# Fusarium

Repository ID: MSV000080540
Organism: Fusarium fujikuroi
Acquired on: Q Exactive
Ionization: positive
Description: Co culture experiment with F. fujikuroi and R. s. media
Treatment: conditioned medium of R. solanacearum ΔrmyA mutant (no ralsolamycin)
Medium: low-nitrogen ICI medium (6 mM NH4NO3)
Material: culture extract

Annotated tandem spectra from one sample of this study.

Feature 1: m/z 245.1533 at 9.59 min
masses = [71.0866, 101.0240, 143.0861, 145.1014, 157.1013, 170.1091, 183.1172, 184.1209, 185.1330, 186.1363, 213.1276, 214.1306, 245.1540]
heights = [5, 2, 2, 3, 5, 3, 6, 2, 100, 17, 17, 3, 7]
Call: Ion formula C16H21O2+; adduct and structure open.
Fragment ions: 71.0866 = C5H11+ | 157.1013 = C12H13+ | 183.1172 = C14H15+ | 185.1330 = C14H17+ | 213.1276 = C15H17O+ | 245.1540 = C16H21O2+ (precursor)

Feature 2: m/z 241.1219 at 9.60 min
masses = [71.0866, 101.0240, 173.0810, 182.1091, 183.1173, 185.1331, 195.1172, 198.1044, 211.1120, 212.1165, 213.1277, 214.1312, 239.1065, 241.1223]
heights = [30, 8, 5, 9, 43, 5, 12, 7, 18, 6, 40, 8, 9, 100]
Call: Ion formula C16H17O2+; adduct and structure open.
Fragment ions: 71.0866 = C5H11+ | 182.1091 = C14H14+• | 183.1173 = C14H15+ | 185.1331 = C14H17+ | 195.1172 = C15H15+ | 198.1044 = C14H14O+• | 211.1120 = C15H15O+ | 213.1277 = C15H17O+ | 241.1223 = C16H17O2+ (precursor)

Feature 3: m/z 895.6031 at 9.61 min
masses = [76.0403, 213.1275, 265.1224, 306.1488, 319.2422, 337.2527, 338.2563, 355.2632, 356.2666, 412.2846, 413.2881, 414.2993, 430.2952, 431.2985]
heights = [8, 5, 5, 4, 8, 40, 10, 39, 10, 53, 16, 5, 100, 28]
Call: Ion formula C52H83N2O10+; adduct and structure open. Class: Steroids and steroid derivatives.
Fragment ions: 76.0403 = C2H6NO2+ | 213.1275 = C15H17O+ | 265.1224 = C18H17O2+ | 319.2422 = C24H31+ | 337.2527 = C24H33O+ | 355.2632 = C24H35O2+ | 412.2846 = C26H38NO3+ | 430.2952 = C26H40NO4+

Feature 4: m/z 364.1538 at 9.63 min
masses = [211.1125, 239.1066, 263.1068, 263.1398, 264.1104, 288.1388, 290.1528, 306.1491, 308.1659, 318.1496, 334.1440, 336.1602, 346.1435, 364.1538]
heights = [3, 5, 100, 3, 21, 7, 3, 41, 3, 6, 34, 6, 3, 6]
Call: Ion formula C22H22NO4+; adduct and structure open.
Fragment ions: 239.1066 = C16H15O2+ | 263.1068 = C18H15O2+ | 288.1388 = C20H18NO+ | 306.1491 = C20H20NO2+ | 318.1496 = C21H20NO2+ | 334.1440 = C21H20NO3+ | 336.1602 = C21H22NO3+ | 364.1538 = C22H22NO4+ (precursor)

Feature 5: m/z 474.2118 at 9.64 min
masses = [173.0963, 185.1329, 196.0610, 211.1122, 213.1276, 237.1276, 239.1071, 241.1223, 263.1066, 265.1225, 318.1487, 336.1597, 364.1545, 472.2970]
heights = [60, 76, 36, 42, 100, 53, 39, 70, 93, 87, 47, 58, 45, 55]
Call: Likely formula C25H31NO8 ([M+H]+, ion C25H32NO8+).
Fragment ions: 173.0963 = C12H13O+ | 185.1329 = C14H17+ | 196.0610 = C9H10NO4+ | 211.1122 = C15H15O+ | 213.1276 = C15H17O+ | 237.1276 = C17H17O+ | 239.1071 = C16H15O2+ | 241.1223 = C16H17O2+ | 263.1066 = C18H15O2+ | 265.1225 = C18H17O2+ | 318.1487 = C18H22O5+• | 336.1597 = C21H22NO3+ | 364.1545 = C22H22NO4+

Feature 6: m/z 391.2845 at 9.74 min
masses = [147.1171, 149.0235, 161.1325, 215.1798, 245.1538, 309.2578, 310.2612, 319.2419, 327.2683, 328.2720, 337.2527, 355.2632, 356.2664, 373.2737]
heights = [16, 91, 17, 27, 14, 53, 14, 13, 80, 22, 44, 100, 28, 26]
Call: Tentative: 12-Ketolithocholic acid (C24H38O4, [M+H]+), CC(CCC(=O)O)C1CCC2C3CCC4CC(O)CCC4(C)C3CC(=O)C12C, or a close isomer. Belongs to Lipids and lipid-like molecules / Steroids and steroid derivatives.
Fragment ions: 147.1171 = C11H15+ | 161.1325 = C12H17+ | 215.1798 = C16H23+ | 245.1538 = C16H21O2+ | 309.2578 = C23H33+ | 319.2419 = C24H31+ | 327.2683 = C23H35O+ | 337.2527 = C24H33O+ | 355.2632 = C24H35O2+ | 373.2737 = C24H37O3+

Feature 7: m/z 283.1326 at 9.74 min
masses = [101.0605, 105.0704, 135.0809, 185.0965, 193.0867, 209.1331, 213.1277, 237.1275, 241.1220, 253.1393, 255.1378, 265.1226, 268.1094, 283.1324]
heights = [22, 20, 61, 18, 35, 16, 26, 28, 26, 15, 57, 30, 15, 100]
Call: Ion formula C18H19O3+; adduct and structure open.
Fragment ions: 101.0605 = C5H9O2+ | 105.0704 = C8H9+ | 135.0809 = C9H11O+ | 185.0965 = C13H13O+ | 193.0867 = C11H13O3+ | 209.1331 = C16H17+ | 213.1277 = C15H17O+ | 237.1275 = C17H17O+ | 255.1378 = C17H19O2+ | 265.1226 = C18H17O2+ | 268.1094 = C17H16O3+• | 283.1324 = C18H19O3+ (precursor)

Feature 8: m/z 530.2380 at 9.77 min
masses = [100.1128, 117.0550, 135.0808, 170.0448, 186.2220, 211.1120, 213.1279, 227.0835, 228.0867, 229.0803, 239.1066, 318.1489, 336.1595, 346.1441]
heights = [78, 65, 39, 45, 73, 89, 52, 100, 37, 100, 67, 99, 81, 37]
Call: Ion formula C28H36NO9+; adduct and structure open. This ion alone may not settle the call.
Fragment ions: 100.1128 = C6H14N+ | 117.0550 = C5H9O3+ | 135.0808 = C9H11O+ | 170.0448 = C7H8NO4+ | 186.2220 = C12H28N+ | 211.1120 = C15H15O+ | 213.1279 = C15H17O+ | 239.1066 = C16H15O2+ | 318.1489 = C21H20NO2+ | 336.1595 = C21H22NO3+

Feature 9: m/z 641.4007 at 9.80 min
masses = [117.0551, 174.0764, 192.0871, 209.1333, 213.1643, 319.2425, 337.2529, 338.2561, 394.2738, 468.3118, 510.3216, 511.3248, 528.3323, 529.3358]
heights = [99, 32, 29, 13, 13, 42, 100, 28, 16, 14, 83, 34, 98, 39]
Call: Likely formula C33H53NO10 ([M+NH4]+, ion C33H57N2O10+).
Fragment ions: 117.0551 = C5H9O3+ | 174.0764 = C7H12NO4+ | 192.0871 = C7H14NO5+ | 209.1333 = C16H17+ | 213.1643 = C16H21+ | 319.2425 = C24H31+ | 337.2529 = C24H33O+ | 394.2738 = C23H38O5+• | 468.3118 = C26H44O7+• | 510.3216 = C31H44NO5+ | 528.3323 = C31H46NO6+

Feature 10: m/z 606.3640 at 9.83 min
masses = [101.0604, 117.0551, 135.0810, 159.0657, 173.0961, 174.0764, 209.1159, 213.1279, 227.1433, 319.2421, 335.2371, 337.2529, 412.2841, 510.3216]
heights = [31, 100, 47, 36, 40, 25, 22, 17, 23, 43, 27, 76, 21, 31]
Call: Ion formula C33H52NO9+; adduct and structure open. Class: Steroids and steroid derivatives.
Fragment ions: 101.0604 = C5H9O2+ | 117.0551 = C5H9O3+ | 135.0810 = C9H11O+ | 159.0657 = C7H11O4+ | 173.0961 = C12H13O+ | 174.0764 = C7H12NO4+ | 213.1279 = C15H17O+ | 227.1433 = C16H19O+ | 319.2421 = C24H31+ | 335.2371 = C24H31O+ | 337.2529 = C24H33O+ | 412.2841 = C23H40O6+• | 510.3216 = C31H44NO5+

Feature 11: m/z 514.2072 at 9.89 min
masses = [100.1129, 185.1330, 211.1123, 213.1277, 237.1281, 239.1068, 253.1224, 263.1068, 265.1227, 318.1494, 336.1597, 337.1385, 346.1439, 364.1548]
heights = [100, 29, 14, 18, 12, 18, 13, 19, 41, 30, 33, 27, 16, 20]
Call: The ion is best explained as C27H32NO9+.
Fragment ions: 100.1129 = C6H14N+ | 185.1330 = C14H17+ | 211.1123 = C15H15O+ | 213.1277 = C15H17O+ | 237.1281 = C17H17O+ | 239.1068 = C16H15O2+ | 253.1224 = C17H17O2+ | 263.1068 = C18H15O2+ | 265.1227 = C18H17O2+ | 318.1494 = C21H20NO2+ | 336.1597 = C21H22NO3+ | 346.1439 = C22H20NO3+ | 364.1548 = C22H22NO4+

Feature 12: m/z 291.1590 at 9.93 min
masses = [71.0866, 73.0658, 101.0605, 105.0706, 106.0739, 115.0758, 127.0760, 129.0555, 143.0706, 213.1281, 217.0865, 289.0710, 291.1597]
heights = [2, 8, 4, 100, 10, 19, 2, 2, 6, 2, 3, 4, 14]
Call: Ion formula C17H23O4+; adduct and structure open.
Fragment ions: 73.0658 = C4H9O+ | 105.0706 = C8H9+ | 115.0758 = C6H11O2+ | 143.0706 = C7H11O3+ | 291.1597 = C17H23O4+ (precursor)

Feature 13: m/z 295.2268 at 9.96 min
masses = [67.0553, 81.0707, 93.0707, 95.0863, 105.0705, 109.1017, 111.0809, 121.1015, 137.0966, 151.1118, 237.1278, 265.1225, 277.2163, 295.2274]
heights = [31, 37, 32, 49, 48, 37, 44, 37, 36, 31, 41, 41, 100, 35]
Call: Ion formula C18H31O3+; adduct and structure open.
Fragment ions: 67.0553 = C5H7+ | 81.0707 = C6H9+ | 93.0707 = C7H9+ | 95.0863 = C7H11+ | 105.0705 = C8H9+ | 109.1017 = C8H13+ | 111.0809 = C7H11O+ | 121.1015 = C9H13+ | 137.0966 = C9H13O+ | 151.1118 = C10H15O+ | 277.2163 = C18H29O2+ | 295.2274 = C18H31O3+ (precursor)

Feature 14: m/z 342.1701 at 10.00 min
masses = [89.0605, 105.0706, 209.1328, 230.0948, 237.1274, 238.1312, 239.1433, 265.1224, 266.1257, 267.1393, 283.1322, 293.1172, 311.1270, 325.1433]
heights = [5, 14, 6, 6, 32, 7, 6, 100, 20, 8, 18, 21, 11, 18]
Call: Ion formula C20H24NO4+; adduct and structure open.
Fragment ions: 105.0706 = C8H9+ | 209.1328 = C16H17+ | 237.1274 = C17H17O+ | 239.1433 = C17H19O+ | 265.1224 = C18H17O2+ | 267.1393 = C18H19O2+ | 293.1172 = C19H17O3+ | 325.1433 = C20H21O4+

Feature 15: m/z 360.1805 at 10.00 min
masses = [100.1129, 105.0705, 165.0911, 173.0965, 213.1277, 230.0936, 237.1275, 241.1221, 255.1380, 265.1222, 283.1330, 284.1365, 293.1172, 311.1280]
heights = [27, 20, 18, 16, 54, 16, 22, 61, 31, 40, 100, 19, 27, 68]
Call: Ion formula C20H26NO5+; adduct and structure open.
Fragment ions: 105.0705 = C8H9+ | 165.0911 = C10H13O2+ | 173.0965 = C12H13O+ | 213.1277 = C15H17O+ | 237.1275 = C17H17O+ | 255.1380 = C17H19O2+ | 265.1222 = C18H17O2+ | 283.1330 = C18H19O3+ | 293.1172 = C19H17O3+ | 311.1280 = C19H19O4+

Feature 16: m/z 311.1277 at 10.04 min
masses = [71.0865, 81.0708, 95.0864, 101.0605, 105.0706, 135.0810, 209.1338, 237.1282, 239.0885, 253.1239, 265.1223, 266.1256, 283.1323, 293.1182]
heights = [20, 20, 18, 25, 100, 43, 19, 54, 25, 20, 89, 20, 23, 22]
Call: Ion formula C19H19O4+; adduct and structure open.
Fragment ions: 71.0865 = C5H11+ | 81.0708 = C6H9+ | 95.0864 = C7H11+ | 101.0605 = C5H9O2+ | 105.0706 = C8H9+ | 135.0810 = C9H11O+ | 209.1338 = C16H17+ | 237.1282 = C17H17O+ | 253.1239 = C17H17O2+ | 265.1223 = C18H17O2+ | 293.1182 = C19H17O3+

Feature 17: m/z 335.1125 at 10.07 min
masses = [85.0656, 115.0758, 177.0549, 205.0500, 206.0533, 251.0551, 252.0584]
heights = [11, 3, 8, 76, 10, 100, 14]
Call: Level 4: C17H18O7 | [M+H]+.
Fragment ions: 85.0656 = C5H9O+ | 177.0549 = C10H9O3+ | 205.0500 = C11H9O4+ | 251.0551 = C12H11O6+

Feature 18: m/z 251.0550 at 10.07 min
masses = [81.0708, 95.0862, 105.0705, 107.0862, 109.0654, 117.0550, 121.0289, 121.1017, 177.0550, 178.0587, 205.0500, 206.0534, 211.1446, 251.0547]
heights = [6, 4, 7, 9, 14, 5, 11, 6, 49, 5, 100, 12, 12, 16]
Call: Ion formula C12H11O6+; adduct and structure open.
Fragment ions: 105.0705 = C8H9+ | 121.0289 = C7H5O2+ | 177.0550 = C10H9O3+ | 205.0500 = C11H9O4+ | 251.0547 = C12H11O6+ (precursor)

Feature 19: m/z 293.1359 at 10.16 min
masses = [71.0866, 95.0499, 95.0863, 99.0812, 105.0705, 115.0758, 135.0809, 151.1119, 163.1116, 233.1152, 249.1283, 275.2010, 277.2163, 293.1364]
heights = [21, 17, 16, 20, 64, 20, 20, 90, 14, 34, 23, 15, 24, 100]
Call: Likely formula C14H22O5 ([M+Na]+, ion C14H22NaO5+).
Fragment ions: 71.0866 = C5H11+ | 95.0499 = C6H7O+ | 95.0863 = C7H11+ | 99.0812 = C6H11O+ | 105.0705 = C8H9+ | 115.0758 = C6H11O2+ | 135.0809 = C9H11O+ | 151.1119 = C10H15O+ | 163.1116 = C11H15O+ | 233.1152 = C12H18NaO3+ | 293.1364 = C14H22NaO5+ (precursor)

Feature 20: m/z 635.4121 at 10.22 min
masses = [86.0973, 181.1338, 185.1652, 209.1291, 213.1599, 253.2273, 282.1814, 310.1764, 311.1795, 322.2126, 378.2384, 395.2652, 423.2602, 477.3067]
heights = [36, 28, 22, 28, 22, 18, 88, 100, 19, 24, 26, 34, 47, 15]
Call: Likely formula C32H54N6O7 ([M+H]+, ion C32H55N6O7+). Class: Carboxylic acids and derivatives.
Fragment ions: 86.0973 = C5H12N+ | 181.1338 = C10H17N2O+ | 185.1652 = C10H21N2O+ | 209.1291 = C11H17N2O2+ | 213.1599 = C11H21N2O2+ | 282.1814 = C14H24N3O3+ | 310.1764 = C15H24N3O4+ | 395.2652 = C20H35N4O4+ | 423.2602 = C21H35N4O5+ | 477.3067 = C20H41N6O7+

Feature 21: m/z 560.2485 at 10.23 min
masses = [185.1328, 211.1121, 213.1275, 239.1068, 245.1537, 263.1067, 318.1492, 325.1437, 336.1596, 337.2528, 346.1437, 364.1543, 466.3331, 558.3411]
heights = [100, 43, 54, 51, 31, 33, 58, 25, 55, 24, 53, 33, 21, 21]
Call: Likely formula C29H37NO10 ([M+H]+, ion C29H38NO10+).
Fragment ions: 185.1328 = C14H17+ | 211.1121 = C15H15O+ | 213.1275 = C15H17O+ | 239.1068 = C16H15O2+ | 245.1537 = C16H21O2+ | 263.1067 = C18H15O2+ | 318.1492 = C21H20NO2+ | 325.1437 = C20H21O4+ | 336.1596 = C21H22NO3+ | 337.2528 = C24H33O+ | 346.1437 = C19H22O6+• | 364.1543 = C22H22NO4+

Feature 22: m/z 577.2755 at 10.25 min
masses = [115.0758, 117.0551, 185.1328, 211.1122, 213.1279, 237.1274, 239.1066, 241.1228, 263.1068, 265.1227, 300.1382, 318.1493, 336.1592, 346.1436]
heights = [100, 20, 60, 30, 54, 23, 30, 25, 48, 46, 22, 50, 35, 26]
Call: Ion formula C29H41N2O10+; adduct and structure open. This ion alone may not settle the call.
Fragment ions: 115.0758 = C6H11O2+ | 117.0551 = C5H9O3+ | 185.1328 = C14H17+ | 211.1122 = C15H15O+ | 213.1279 = C15H17O+ | 237.1274 = C17H17O+ | 239.1066 = C16H15O2+ | 241.1228 = C16H17O2+ | 263.1068 = C18H15O2+ | 265.1227 = C18H17O2+ | 300.1382 = C21H18NO+ | 336.1592 = C21H22NO3+ | 346.1436 = C19H22O6+•

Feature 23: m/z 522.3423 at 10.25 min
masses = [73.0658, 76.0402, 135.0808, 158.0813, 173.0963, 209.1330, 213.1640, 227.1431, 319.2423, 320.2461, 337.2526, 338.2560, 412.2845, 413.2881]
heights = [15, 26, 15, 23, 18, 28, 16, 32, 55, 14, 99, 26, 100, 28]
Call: Likely formula C29H47NO7 ([M+H]+, ion C29H48NO7+). Class: Steroids and steroid derivatives.
Fragment ions: 73.0658 = C4H9O+ | 76.0402 = C2H6NO2+ | 135.0808 = C9H11O+ | 158.0813 = C7H12NO3+ | 173.0963 = C12H13O+ | 209.1330 = C16H17+ | 213.1640 = C16H21+ | 227.1431 = C16H19O+ | 412.2845 = C26H38NO3+

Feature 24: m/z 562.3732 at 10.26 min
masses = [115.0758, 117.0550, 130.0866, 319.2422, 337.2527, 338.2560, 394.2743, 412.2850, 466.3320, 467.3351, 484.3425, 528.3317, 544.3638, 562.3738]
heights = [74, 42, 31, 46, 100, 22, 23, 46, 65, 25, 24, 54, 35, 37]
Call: Best ion formula, uncertain: C32H52NO7+.
Fragment ions: 115.0758 = C6H11O2+ | 117.0550 = C5H9O3+ | 130.0866 = C6H12NO2+ | 337.2527 = C24H33O+ | 394.2743 = C23H38O5+• | 412.2850 = C26H38NO3+ | 466.3320 = C30H44NO3+ | 484.3425 = C30H46NO4+ | 528.3317 = C31H46NO6+ | 544.3638 = C32H50NO6+ | 562.3738 = C32H52NO7+ (precursor)

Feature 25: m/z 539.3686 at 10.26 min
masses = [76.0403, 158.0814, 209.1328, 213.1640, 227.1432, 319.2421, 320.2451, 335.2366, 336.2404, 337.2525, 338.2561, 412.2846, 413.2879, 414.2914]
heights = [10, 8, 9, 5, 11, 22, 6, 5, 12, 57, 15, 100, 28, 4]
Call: Likely formula C29H47NO7 ([M+NH4]+, ion C29H51N2O7+). Class: Steroids and steroid derivatives.
Fragment ions: 76.0403 = C2H6NO2+ | 158.0814 = C7H12NO3+ | 209.1328 = C16H17+ | 213.1640 = C16H21+ | 227.1432 = C16H19O+ | 336.2404 = C16H34NO6+ | 412.2846 = C26H38NO3+

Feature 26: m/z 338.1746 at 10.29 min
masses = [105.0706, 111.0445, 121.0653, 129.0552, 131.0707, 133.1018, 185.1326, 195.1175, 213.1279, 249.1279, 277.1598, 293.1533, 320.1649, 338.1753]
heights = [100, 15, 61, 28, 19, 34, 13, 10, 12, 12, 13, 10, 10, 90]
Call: Ion formula C21H24NO3+; adduct and structure open.
Fragment ions: 105.0706 = C8H9+ | 111.0445 = C6H7O2+ | 121.0653 = C8H9O+ | 129.0552 = C6H9O3+ | 131.0707 = C6H11O3+ | 133.1018 = C10H13+ | 185.1326 = C14H17+ | 195.1175 = C15H15+ | 213.1279 = C15H17O+ | 249.1279 = C18H17O+ | 277.1598 = C20H21O+ | 320.1649 = C21H22NO2+ | 338.1753 = C21H24NO3+ (precursor)

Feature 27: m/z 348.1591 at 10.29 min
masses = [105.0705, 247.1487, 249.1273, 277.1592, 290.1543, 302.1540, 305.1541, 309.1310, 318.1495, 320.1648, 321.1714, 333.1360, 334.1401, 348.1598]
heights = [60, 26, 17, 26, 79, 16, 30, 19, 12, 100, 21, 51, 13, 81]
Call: Best ion formula, uncertain: C22H22NO3+.
Fragment ions: 105.0705 = C8H9+ | 247.1487 = C19H19+ | 249.1273 = C18H17O+ | 277.1592 = C20H21O+ | 290.1543 = C20H20NO+ | 302.1540 = C21H20NO+ | 305.1541 = C21H21O2+ | 318.1495 = C21H20NO2+ | 320.1648 = C21H22NO2+ | 333.1360 = C21H19NO3+• | 348.1598 = C22H22NO3+ (precursor)

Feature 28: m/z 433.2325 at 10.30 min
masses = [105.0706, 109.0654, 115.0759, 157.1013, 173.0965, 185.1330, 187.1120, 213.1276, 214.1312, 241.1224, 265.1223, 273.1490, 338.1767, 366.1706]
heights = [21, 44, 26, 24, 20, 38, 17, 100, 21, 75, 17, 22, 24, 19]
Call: Likely formula C23H29NO6 ([M+NH4]+, ion C23H33N2O6+).
Fragment ions: 105.0706 = C8H9+ | 109.0654 = C7H9O+ | 115.0759 = C6H11O2+ | 157.1013 = C12H13+ | 173.0965 = C12H13O+ | 185.1330 = C14H17+ | 187.1120 = C13H15O+ | 213.1276 = C15H17O+ | 241.1224 = C16H17O2+ | 273.1490 = C17H21O3+ | 338.1767 = C21H24NO3+ | 366.1706 = C22H24NO4+

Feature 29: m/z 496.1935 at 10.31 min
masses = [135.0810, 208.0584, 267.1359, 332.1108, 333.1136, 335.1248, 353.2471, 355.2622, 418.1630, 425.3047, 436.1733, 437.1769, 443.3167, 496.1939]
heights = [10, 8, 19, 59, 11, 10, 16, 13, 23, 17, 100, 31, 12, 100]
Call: Likely formula C25H31NO8 ([M+Na]+, ion C25H31NNaO8+).
Fragment ions: 135.0810 = C9H11O+ | 208.0584 = C8H11NNaO4+ | 267.1359 = C16H20NaO2+ | 332.1108 = C15H19NNaO6+ | 418.1630 = C23H25NNaO5+ | 436.1733 = C23H27NNaO6+ | 496.1939 = C25H31NNaO8+ (precursor)

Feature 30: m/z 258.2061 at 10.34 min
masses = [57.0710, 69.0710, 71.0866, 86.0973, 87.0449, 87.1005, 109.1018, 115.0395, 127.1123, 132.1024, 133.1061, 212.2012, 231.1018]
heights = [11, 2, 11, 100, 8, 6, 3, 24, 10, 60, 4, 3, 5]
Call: Level 2: Leu-C8:0 | C14H27NO3 | [M+H]+ | CCCCCCCC(=O)NC(CC(C)C)C(=O)O Isomers are not excluded.
Fragment ions: 57.0710 = C4H9+ | 69.0710 = C5H9+ | 86.0973 = C5H12N+ | 109.1018 = C8H13+ | 127.1123 = C8H15O+ | 132.1024 = C6H14NO2+ | 212.2012 = C13H26NO+
